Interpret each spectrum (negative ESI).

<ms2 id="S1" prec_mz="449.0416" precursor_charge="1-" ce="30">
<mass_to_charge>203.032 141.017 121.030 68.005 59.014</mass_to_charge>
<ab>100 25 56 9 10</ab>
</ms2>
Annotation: No confident match or formula. Retention time: 1519 s.

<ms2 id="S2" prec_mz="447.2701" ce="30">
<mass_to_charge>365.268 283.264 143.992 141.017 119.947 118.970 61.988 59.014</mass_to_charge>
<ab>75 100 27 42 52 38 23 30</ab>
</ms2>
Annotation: No annotation. Retention time: 1527 s.

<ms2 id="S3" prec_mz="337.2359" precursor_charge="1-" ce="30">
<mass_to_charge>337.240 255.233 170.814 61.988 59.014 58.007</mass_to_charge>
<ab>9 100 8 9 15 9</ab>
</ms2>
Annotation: Unassigned. Retention time: 1542 s.

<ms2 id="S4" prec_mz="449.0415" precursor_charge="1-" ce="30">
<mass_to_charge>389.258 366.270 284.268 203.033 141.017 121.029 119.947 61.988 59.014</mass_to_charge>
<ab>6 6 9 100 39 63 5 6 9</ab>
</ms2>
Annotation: No annotation. Retention time: 1547 s.

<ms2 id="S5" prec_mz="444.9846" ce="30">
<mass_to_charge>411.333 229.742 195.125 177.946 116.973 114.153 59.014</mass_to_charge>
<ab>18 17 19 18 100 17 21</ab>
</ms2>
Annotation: Unknown. Retention time: 1556 s.

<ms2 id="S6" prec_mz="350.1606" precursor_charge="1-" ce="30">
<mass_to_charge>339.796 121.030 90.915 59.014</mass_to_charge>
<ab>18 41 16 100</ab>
<assignment>"" "C7H5O2-" "" "C2H3O2-"</assignment>
</ms2>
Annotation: Ion formula C18H24NO6-; adduct and structure open. Retention time: 1580 s.

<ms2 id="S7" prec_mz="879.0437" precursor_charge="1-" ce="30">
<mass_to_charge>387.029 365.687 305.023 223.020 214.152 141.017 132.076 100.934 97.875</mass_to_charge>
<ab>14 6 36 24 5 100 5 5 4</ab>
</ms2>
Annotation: No confident match or formula. Retention time: 1582 s.

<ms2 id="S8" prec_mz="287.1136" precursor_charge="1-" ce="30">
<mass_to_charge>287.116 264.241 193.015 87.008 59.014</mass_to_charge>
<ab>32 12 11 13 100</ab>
<assignment>"C13H19O7- (precursor)" "" "" "C3H3O3-" "C2H3O2-"</assignment>
</ms2>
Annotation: Ion formula C13H19O7-; adduct and structure open. Retention time: 1600 s.

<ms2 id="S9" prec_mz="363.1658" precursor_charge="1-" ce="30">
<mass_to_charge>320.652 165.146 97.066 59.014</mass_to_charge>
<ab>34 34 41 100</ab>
<assignment>"" "" "C6H9O-" "C2H3O2-"</assignment>
</ms2>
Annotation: Ion formula C16H27O9-; adduct and structure open. Another ion of the same compound would help confirm this. Retention time: 1610 s.

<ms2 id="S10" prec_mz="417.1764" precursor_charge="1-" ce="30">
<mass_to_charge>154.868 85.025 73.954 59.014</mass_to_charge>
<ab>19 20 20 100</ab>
<assignment>"" "" "" "C2H3O2-"</assignment>
</ms2>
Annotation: Ion formula C19H29O10-; adduct and structure open. Retention time: 1627 s.

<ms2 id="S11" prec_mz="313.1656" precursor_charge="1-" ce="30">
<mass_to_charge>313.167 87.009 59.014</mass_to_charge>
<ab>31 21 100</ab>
<assignment>"C16H25O6- (precursor)" "C3H3O3-" "C2H3O2-"</assignment>
</ms2>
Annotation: Ion formula C16H25O6-; adduct and structure open. Retention time: 1643 s.

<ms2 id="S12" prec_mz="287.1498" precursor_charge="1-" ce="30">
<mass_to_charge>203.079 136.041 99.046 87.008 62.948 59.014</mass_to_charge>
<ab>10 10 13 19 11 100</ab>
<assignment>"" "" "C5H7O2-" "C3H3O3-" "" "C2H3O2-"</assignment>
</ms2>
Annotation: Ion formula C14H23O6-; adduct and structure open. Retention time: 1646 s.

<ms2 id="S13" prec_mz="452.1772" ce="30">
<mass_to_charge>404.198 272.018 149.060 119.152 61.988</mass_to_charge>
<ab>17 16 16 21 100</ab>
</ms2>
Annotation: No annotation. Retention time: 1664 s.

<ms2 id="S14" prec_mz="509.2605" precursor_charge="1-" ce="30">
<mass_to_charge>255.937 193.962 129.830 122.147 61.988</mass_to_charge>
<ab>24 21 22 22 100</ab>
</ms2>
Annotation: No confident match or formula. Retention time: 1669 s.

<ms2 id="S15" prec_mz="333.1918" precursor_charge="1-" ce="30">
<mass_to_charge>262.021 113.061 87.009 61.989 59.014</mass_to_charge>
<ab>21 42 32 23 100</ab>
<assignment>"" "C6H9O2-" "C3H3O3-" "" "C2H3O2-"</assignment>
</ms2>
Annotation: Ion formula C16H29O7-; adduct and structure open. Retention time: 1671 s.

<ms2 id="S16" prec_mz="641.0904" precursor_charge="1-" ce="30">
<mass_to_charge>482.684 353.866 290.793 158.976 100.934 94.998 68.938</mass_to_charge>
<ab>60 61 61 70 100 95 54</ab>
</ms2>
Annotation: No confident match or formula. Retention time: 1675 s.

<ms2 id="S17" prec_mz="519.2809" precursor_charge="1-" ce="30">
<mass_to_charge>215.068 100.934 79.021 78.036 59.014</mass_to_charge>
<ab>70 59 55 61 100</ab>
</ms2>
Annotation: Unknown. Retention time: 1698 s.

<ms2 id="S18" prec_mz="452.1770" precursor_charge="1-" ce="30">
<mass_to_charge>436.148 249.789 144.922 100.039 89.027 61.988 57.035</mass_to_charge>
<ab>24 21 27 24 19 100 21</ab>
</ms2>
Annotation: Not annotated. Retention time: 1758 s.

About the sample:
Species: Caenorhabditis elegans
Acquired on: Thermo Orbitrap ID-X Tribrid
Time: day 1 adult
Material: whole worms (day 1 adults)
Method: negative mode lipidomics, C18
Genotype: wild type
Medium: NGM plates with OP50, 51 mM NaCl
This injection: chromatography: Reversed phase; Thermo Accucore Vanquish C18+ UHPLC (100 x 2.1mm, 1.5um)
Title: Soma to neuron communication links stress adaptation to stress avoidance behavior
